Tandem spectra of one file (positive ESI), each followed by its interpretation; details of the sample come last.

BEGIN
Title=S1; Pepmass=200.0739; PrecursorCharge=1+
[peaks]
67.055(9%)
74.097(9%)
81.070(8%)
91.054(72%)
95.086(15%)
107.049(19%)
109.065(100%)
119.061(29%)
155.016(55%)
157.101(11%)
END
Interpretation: Ion formula C9H14NO2S+; adduct and structure open. Likely class: Benzene and substituted derivatives. Retention 4.1 min.
Peak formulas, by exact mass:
  67.055 C5H7+
  81.070 C6H9+
  91.054 C7H7+
  95.086 C7H11+
  107.049 C7H7O+
  109.065 C7H9O+
  155.016 C7H7O2S+

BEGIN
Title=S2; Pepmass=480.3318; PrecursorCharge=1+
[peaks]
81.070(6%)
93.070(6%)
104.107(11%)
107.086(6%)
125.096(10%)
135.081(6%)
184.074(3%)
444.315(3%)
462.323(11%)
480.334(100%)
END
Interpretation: Precursor ion composition C27H46NO6+; no structure assigned. Retention 4.3 min.
Peak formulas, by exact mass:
  81.070 C6H9+
  93.070 C7H9+
  104.107 C5H14NO+
  107.086 C8H11+
  125.096 C8H13O+
  135.081 C9H11O+
  184.074 C9H12O4+•
  462.323 C27H44NO5+
  480.334 C27H46NO6+ precursor

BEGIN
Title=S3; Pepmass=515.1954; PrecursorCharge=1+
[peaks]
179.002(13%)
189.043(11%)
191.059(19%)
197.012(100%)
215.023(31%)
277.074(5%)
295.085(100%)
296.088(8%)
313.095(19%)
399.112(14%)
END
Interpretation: No annotation. Retention 4.3 min.

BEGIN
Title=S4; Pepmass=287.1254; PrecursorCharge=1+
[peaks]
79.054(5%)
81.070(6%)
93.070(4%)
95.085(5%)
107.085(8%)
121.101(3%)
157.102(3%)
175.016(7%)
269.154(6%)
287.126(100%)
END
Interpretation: C15H20NaO4+; most likely C15H20O4 as [M+Na]+. No structure assigned. Retention 4.5 min.
Peak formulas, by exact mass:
  79.054 C6H7+
  81.070 C6H9+
  93.070 C7H9+
  95.085 C7H11+
  107.085 C8H11+
  157.102 C12H13+
  287.126 C15H20NaO4+ precursor

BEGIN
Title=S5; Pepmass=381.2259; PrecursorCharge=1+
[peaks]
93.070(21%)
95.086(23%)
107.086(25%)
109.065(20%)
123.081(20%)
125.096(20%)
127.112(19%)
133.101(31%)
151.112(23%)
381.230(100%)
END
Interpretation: Tentative composition C21H33O6+. Retention 4.6 min.
Peak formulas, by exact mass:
  93.070 C7H9+
  95.086 C7H11+
  107.086 C8H11+
  109.065 C7H9O+
  123.081 C8H11O+
  125.096 C8H13O+
  127.112 C8H15O+
  133.101 C10H13+
  151.112 C10H15O+
  381.230 C21H33O6+ precursor

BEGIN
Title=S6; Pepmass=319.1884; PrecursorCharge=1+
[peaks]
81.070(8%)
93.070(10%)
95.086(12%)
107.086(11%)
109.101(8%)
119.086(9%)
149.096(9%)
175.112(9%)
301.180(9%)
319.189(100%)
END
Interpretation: Ion formula C17H28NaO4+; adduct and structure open. Another ion of the same compound would help confirm this. Retention 4.6 min.
Peak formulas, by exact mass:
  81.070 C6H9+
  93.070 C7H9+
  95.086 C7H11+
  107.086 C8H11+
  109.101 C8H13+
  119.086 C9H11+
  149.096 C10H13O+
  175.112 C12H15O+
  319.189 C17H28NaO4+ precursor

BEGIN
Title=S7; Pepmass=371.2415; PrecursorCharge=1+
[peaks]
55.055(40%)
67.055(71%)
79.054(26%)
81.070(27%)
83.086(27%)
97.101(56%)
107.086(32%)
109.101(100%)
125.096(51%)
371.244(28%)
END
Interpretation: C20H35O6+; most likely C20H34O6 as [M+H]+. No structure assigned. Retention 4.7 min.
Peak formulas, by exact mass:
  55.055 C4H7+
  67.055 C5H7+
  79.054 C6H7+
  81.070 C6H9+
  83.086 C6H11+
  97.101 C7H13+
  107.086 C8H11+
  109.101 C8H13+
  125.096 C8H13O+
  371.244 C20H35O6+ precursor

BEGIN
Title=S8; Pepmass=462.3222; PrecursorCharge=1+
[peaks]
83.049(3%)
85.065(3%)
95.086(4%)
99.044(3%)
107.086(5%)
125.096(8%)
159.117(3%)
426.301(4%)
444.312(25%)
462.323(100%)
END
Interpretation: Formula only (level 4): ion C27H44NO5+; adduct uncertain. Retention 4.7 min.
Peak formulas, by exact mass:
  83.049 C5H7O+
  85.065 C5H9O+
  95.086 C7H11+
  99.044 C5H7O2+
  107.086 C8H11+
  125.096 C8H13O+
  159.117 C12H15+
  426.301 C27H40NO3+
  444.312 C27H42NO4+
  462.323 C27H44NO5+ precursor

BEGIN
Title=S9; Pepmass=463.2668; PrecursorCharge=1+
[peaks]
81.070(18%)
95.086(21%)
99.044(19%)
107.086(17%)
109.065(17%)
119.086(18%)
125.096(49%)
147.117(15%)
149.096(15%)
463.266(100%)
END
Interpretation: Ion formula C24H40NaO7+; adduct and structure open. Another ion of the same compound would help confirm this. Retention 4.7 min.
Peak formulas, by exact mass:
  81.070 C6H9+
  95.086 C7H11+
  99.044 C5H7O2+
  107.086 C8H11+
  109.065 C7H9O+
  119.086 C9H11+
  125.096 C8H13O+
  147.117 C11H15+
  149.096 C10H13O+
  463.266 C24H40NaO7+ precursor

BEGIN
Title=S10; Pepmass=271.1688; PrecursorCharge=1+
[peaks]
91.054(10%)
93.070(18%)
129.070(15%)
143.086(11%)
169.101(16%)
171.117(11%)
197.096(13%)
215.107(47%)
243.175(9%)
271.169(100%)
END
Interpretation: Ion formula C18H23O2+; adduct and structure open. Retention 4.8 min.
Peak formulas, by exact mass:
  91.054 C7H7+
  93.070 C7H9+
  129.070 C10H9+
  143.086 C11H11+
  169.101 C13H13+
  171.117 C13H15+
  197.096 C14H13O+
  215.107 C14H15O2+
  243.175 C17H23O+
  271.169 C18H23O2+ precursor

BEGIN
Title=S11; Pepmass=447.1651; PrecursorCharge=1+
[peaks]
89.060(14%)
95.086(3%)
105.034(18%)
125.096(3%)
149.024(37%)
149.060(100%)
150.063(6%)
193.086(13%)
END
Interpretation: C23H27O9+; most likely C23H26O9 as [M+H]+. No structure assigned. Likely class: Benzene and substituted derivatives. Retention 4.9 min.
Structure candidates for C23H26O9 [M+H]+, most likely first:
  O=C(OCCOCCOC(=O)c1ccccc1C(=O)OCCOCCO)c1ccccc1 (in silico) 0.22
  other 0.78
Peak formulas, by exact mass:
  89.060 C4H9O2+
  105.034 C7H5O+
  149.024 C8H5O3+
  149.060 C9H9O2+
  193.086 C11H13O3+

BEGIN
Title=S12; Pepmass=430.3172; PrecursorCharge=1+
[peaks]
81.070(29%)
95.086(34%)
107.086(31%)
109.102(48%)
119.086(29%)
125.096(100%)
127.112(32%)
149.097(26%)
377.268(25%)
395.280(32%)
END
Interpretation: C23H44NO6+; most likely C23H40O6 as [M+NH4]+. No structure assigned. Retention 4.9 min.
Peak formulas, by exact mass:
  81.070 C6H9+
  95.086 C7H11+
  107.086 C8H11+
  109.102 C8H13+
  119.086 C9H11+
  125.096 C8H13O+
  127.112 C8H15O+
  149.097 C10H13O+
  377.268 C23H37O4+
  395.280 C23H39O5+

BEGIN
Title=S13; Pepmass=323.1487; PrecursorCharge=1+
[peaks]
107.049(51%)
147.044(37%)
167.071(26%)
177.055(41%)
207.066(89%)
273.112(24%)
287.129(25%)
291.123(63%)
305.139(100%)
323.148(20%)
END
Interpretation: Ion formula C17H23O6+; adduct and structure open. Retention 4.9 min.
Peak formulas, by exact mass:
  107.049 C7H7O+
  147.044 C9H7O2+
  167.071 C9H11O3+
  177.055 C10H9O3+
  207.066 C11H11O4+
  273.112 C16H17O4+
  287.129 C17H19O4+
  291.123 C16H19O5+
  305.139 C17H21O5+
  323.148 C17H23O6+ precursor

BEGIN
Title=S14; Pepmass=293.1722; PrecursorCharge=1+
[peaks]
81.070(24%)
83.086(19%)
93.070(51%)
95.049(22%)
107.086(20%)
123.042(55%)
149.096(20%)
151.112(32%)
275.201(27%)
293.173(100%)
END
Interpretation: Ion formula C15H26NaO4+; adduct and structure open. Another ion of the same compound would help confirm this. Retention 5.0 min.
Peak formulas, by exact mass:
  81.070 C6H9+
  83.086 C6H11+
  93.070 C7H9+
  95.049 C6H7O+
  107.086 C8H11+
  123.042 C5H8NaO2+
  149.096 C10H13O+
  151.112 C10H15O+
  293.173 C15H26NaO4+ precursor

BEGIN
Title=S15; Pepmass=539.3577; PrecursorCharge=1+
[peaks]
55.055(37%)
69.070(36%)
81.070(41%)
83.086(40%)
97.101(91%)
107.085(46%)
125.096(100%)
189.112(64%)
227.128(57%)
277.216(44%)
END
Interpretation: Tentative composition C30H51O8+. Retention 5.1 min.
Peak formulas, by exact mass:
  55.055 C4H7+
  69.070 C5H9+
  81.070 C6H9+
  83.086 C6H11+
  97.101 C7H13+
  107.085 C8H11+
  125.096 C8H13O+
  189.112 C9H17O4+
  227.128 C12H19O4+
  277.216 C18H29O2+

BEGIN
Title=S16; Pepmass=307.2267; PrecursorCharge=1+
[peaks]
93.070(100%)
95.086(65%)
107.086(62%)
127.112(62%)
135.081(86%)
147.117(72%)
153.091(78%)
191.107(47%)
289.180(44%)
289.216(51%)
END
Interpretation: C19H31O3+; most likely C19H30O3 as [M+H]+. No structure assigned. Retention 5.3 min.
Peak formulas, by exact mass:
  93.070 C7H9+
  95.086 C7H11+
  107.086 C8H11+
  127.112 C8H15O+
  135.081 C9H11O+
  147.117 C11H15+
  153.091 C9H13O2+
  191.107 C12H15O2+
  289.216 C19H29O2+

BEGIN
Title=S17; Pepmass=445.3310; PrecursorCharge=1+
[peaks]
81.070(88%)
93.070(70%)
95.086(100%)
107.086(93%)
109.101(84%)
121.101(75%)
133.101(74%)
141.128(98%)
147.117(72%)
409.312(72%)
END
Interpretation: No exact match. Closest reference: Ergosterol peroxide, CC(C)C(C)C=CC(C)C1CCC2C1(C)CCC1C23C=CC2(CC(O)CCC12C)OO3 ([M+H]+ 429.3363), shifted by +15.9949 (+O). Formula C28H44O4, [M+H]+. The formula is firmer than the structure. Retention 5.3 min.
Peak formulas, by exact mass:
  81.070 C6H9+
  93.070 C7H9+
  95.086 C7H11+
  107.086 C8H11+
  109.101 C8H13+
  133.101 C10H13+
  147.117 C11H15+
  409.312 C28H41O2+

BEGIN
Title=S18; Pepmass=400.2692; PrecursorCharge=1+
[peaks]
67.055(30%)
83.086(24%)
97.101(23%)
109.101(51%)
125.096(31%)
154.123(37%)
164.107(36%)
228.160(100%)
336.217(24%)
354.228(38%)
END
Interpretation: Ion formula C21H38NO6+; adduct and structure open. Retention 5.3 min.
Peak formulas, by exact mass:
  67.055 C5H7+
  83.086 C6H11+
  97.101 C7H13+
  109.101 C8H13+
  125.096 C8H13O+
  154.123 C9H16NO+
  164.107 C10H14NO+
  228.160 C12H22NO3+
  336.217 C19H30NO4+
  354.228 C19H32NO5+

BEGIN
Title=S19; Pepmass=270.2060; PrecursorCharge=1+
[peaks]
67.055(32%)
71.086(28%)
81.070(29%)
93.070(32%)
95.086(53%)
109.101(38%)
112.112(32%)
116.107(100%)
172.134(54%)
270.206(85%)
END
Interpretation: Ion formula C15H28NO3+; adduct and structure open. Retention 5.3 min.
Peak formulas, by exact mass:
  67.055 C5H7+
  71.086 C5H11+
  81.070 C6H9+
  93.070 C7H9+
  95.086 C7H11+
  109.101 C8H13+
  112.112 C7H14N+
  116.107 C6H14NO+
  172.134 C9H18NO2+
  270.206 C15H28NO3+ precursor

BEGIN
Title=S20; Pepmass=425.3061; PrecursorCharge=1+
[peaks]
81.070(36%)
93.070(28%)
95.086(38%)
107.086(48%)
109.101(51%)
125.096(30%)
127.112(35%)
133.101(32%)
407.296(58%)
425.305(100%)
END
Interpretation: Tentative composition C28H41O3+. Retention 5.4 min.
Peak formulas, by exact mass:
  81.070 C6H9+
  93.070 C7H9+
  95.086 C7H11+
  107.086 C8H11+
  109.101 C8H13+
  125.096 C8H13O+
  127.112 C8H15O+
  133.101 C10H13+
  407.296 C28H39O2+
  425.305 C28H41O3+ precursor

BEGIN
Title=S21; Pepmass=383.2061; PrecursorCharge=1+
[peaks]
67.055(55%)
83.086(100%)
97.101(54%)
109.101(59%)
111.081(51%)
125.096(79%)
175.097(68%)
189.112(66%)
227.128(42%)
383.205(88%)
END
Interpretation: Level 4: C20H31O7+. Retention 5.4 min.
Peak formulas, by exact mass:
  67.055 C5H7+
  83.086 C6H11+
  97.101 C7H13+
  109.101 C8H13+
  111.081 C7H11O+
  125.096 C8H13O+
  175.097 C8H15O4+
  189.112 C9H17O4+
  227.128 C12H19O4+
  383.205 C20H31O7+ precursor

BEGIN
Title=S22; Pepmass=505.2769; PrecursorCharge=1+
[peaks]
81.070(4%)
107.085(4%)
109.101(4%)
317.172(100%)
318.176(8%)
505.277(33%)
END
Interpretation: C26H42NaO8+; most likely C26H42O8 as [M+Na]+. No structure assigned. Retention 5.5 min.
Peak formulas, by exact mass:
  317.172 C17H26NaO4+
  505.277 C26H42NaO8+ precursor

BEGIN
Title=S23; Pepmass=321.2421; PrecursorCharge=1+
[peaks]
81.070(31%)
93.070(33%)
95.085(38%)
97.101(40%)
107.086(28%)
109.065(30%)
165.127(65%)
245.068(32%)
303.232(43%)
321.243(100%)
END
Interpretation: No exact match. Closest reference: FA 18:3;O2 ([M+H-H2O]+ 293.2111), shifted by +28.0313 (+C2H4). Ion formula C20H33O3+. The scaffold is a hypothesis. Retention 5.6 min.
Peak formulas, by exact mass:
  81.070 C6H9+
  93.070 C7H9+
  95.085 C7H11+
  97.101 C7H13+
  107.086 C8H11+
  109.065 C7H9O+
  165.127 C11H17O+
  303.232 C20H31O2+
  321.243 C20H33O3+ precursor

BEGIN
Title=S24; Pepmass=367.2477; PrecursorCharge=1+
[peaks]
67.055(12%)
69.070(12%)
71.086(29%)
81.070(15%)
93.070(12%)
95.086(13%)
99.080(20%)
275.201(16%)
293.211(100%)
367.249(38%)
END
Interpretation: Ion formula C21H35O5+; adduct and structure open. Retention 5.7 min.
Peak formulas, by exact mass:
  67.055 C5H7+
  69.070 C5H9+
  71.086 C5H11+
  81.070 C6H9+
  93.070 C7H9+
  95.086 C7H11+
  99.080 C6H11O+
  275.201 C18H27O2+
  293.211 C18H29O3+
  367.249 C21H35O5+ precursor

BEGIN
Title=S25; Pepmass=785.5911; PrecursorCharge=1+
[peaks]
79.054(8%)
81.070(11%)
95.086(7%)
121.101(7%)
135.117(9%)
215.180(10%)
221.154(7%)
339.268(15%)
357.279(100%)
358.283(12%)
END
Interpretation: Ion formula C48H81O8+; adduct and structure open. Retention 5.8 min.
Structure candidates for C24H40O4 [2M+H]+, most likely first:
  Deoxycholic acid, CC(CCC(=O)O)C1CCC2C3CCC4CC(O)CCC4(C)C3CC(O)C12C 0.30
  ChenoDeoxyCholic acid, CC(CCC(=O)O)C1CCC2C3C(O)CC4CC(O)CCC4(C)C3CCC12C 0.10
  CC(CCC(=O)O)C1CCC2C3CCC4CC(O)CCC4(C)C3C(O)CC12C 0.08
  1beta,3alpha-Dihydroxy-5beta-cholan-24-oic Acid, CC(CCC(=O)O)C1CCC2C3CCC4CC(O)CC(O)C4(C)C3CCC12C 0.05
  Hyodeoxycholic acid, CC(CCC(=O)O)C1CCC2C3CC(O)C4CC(O)CCC4(C)C3CCC12C 0.04
  other 0.43
Peak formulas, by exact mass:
  79.054 C6H7+
  81.070 C6H9+
  95.086 C7H11+
  135.117 C10H15+
  215.180 C16H23+
  221.154 C14H21O2+
  339.268 C24H35O+
  357.279 C24H37O2+

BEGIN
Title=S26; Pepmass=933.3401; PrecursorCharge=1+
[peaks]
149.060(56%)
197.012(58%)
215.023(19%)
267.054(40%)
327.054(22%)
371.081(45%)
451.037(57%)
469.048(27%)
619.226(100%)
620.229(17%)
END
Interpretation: Not annotated. Retention 5.8 min.

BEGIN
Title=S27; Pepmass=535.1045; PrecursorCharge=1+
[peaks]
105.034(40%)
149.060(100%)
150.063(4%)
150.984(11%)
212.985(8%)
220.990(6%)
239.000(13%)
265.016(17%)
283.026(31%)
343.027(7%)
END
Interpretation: Unassigned. Retention 5.8 min.

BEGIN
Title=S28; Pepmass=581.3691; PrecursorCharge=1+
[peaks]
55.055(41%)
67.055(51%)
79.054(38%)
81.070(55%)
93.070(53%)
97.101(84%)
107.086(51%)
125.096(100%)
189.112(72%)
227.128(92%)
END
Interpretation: Ion formula C32H53O9+; adduct and structure open. Retention 5.9 min.
Peak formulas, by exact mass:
  55.055 C4H7+
  67.055 C5H7+
  79.054 C6H7+
  81.070 C6H9+
  93.070 C7H9+
  97.101 C7H13+
  107.086 C8H11+
  125.096 C8H13O+
  189.112 C9H17O4+
  227.128 C12H19O4+

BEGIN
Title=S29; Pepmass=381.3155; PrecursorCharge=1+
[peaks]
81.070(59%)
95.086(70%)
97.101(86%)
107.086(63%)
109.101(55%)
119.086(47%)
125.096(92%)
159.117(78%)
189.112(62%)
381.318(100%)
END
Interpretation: Tentative composition C27H41O+. Retention 6.0 min.
Peak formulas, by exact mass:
  81.070 C6H9+
  95.086 C7H11+
  97.101 C7H13+
  107.086 C8H11+
  109.101 C8H13+
  119.086 C9H11+
  125.096 C8H13O+
  159.117 C12H15+
  381.318 C27H41O+ precursor

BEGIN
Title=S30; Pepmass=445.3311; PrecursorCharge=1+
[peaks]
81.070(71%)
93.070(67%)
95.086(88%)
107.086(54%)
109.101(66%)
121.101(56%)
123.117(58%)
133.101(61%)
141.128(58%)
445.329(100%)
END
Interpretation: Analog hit: cholestan-6-oxo-3,5-diol (LMST01010126) | CC(C)CCCC(C)C1CCC2C3CC(=O)C4(O)CC(O)CCC4(C)C3CCC12C | [M+H-H2O]+ | delta +43.9898 | +CO2. Ion formula C28H45O4+. Reads as a carboxyl group added. The scaffold is a hypothesis. Retention 6.1 min.
Peak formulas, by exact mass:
  81.070 C6H9+
  93.070 C7H9+
  95.086 C7H11+
  107.086 C8H11+
  109.101 C8H13+
  123.117 C9H15+
  133.101 C10H13+
  445.329 C28H45O4+ precursor

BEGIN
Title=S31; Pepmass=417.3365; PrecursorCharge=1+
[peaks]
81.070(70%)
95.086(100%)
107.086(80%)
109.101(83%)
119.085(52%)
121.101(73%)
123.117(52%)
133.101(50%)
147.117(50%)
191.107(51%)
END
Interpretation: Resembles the [M+H-H2O]+ spectrum of 22R-hydroxycholesterol (LMST01010086) (CC(C)CCC(O)C(C)C1CCC2C3CC=C4CC(O)CCC4(C)C3CCC12C, m/z 385.3465); the precursor differs by +O2. Ion formula C27H45O3+. Treat the relationship as a lead only. Retention 6.2 min.
Peak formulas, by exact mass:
  81.070 C6H9+
  95.086 C7H11+
  107.086 C8H11+
  109.101 C8H13+
  119.085 C9H11+
  123.117 C9H15+
  133.101 C10H13+
  147.117 C11H15+
  191.107 C12H15O2+

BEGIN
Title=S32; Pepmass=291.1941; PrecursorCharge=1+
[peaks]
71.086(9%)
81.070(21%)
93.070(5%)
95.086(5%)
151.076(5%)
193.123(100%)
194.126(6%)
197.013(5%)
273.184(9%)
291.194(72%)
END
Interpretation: No confident match or formula. Retention 6.2 min.

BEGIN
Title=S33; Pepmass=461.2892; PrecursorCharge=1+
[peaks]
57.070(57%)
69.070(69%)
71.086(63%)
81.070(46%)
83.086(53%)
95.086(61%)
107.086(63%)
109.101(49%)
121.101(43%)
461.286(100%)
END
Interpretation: No confident match or formula. Retention 6.3 min.

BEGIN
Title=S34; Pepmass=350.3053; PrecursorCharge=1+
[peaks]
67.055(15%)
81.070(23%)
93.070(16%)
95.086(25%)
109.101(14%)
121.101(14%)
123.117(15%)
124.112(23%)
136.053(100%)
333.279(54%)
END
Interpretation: Ion formula C22H40NO2+; adduct and structure open. Retention 6.3 min.
Peak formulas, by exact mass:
  67.055 C5H7+
  81.070 C6H9+
  93.070 C7H9+
  95.086 C7H11+
  109.101 C8H13+
  123.117 C9H15+
  136.053 C8H8O2+•
  333.279 C22H37O2+

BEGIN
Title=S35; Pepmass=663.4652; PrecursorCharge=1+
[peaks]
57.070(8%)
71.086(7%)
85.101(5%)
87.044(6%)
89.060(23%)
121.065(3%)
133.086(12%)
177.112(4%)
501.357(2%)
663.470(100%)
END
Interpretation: C33H68NaO11+; most likely C33H68O11 as [M+Na]+. No structure assigned. Likely class: Organooxygen compounds. Another ion of the same compound would help confirm this. Retention 6.9 min.
Peak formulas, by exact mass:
  57.070 C4H9+
  71.086 C5H11+
  85.101 C6H13+
  87.044 C4H7O2+
  89.060 C4H9O2+
  121.065 C8H9O+
  133.086 C6H13O3+
  177.112 C8H17O4+
  663.470 C33H68NaO11+ precursor

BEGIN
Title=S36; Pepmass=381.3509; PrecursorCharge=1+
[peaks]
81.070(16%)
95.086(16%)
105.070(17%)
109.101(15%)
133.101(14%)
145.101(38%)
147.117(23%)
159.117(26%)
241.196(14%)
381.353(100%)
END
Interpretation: Ion formula C28H45+; adduct and structure open. Likely class: Steroids and steroid derivatives. Retention 7.1 min.
Peak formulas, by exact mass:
  81.070 C6H9+
  95.086 C7H11+
  105.070 C8H9+
  109.101 C8H13+
  133.101 C10H13+
  145.101 C11H13+
  147.117 C11H15+
  159.117 C12H15+
  241.196 C18H25+
  381.353 C28H45+ precursor

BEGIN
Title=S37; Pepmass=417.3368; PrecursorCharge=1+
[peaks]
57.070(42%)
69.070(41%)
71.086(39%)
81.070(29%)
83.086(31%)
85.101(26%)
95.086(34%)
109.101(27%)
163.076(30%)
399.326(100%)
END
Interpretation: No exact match. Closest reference: cholestan-6-oxo-3,5-diol (LMST01010126), CC(C)CCCC(C)C1CCC2C3CC(=O)C4(O)CC(O)CCC4(C)C3CCC12C ([M+H-H2O]+ 401.3414), shifted by +15.9949 (+O). That gives C27H45O3+. The scaffold is a hypothesis. Retention 7.3 min.
Peak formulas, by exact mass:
  57.070 C4H9+
  69.070 C5H9+
  71.086 C5H11+
  81.070 C6H9+
  83.086 C6H11+
  95.086 C7H11+
  109.101 C8H13+
  399.326 C27H43O2+

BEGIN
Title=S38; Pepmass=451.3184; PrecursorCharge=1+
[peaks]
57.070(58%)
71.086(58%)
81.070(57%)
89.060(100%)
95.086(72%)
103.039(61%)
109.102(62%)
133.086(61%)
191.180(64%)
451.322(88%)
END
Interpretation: Ion formula C28H44NaO3+; adduct and structure open. Another ion of the same compound would help confirm this. Retention 7.5 min.
Peak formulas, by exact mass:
  57.070 C4H9+
  71.086 C5H11+
  81.070 C6H9+
  95.086 C7H11+
  103.039 C4H7O3+
  109.102 C8H13+
  191.180 C14H23+
  451.322 C28H44NaO3+ precursor

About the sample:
Source: Homo sapiens
Acquired on: Q Exactive
Study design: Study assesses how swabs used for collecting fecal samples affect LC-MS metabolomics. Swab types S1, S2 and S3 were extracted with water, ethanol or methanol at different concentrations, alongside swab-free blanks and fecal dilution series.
Sample metadata: extract: 90% ethanol; method: C18 RP-UHPLC Q Exactive positive; material: feces; swab type: S3
Data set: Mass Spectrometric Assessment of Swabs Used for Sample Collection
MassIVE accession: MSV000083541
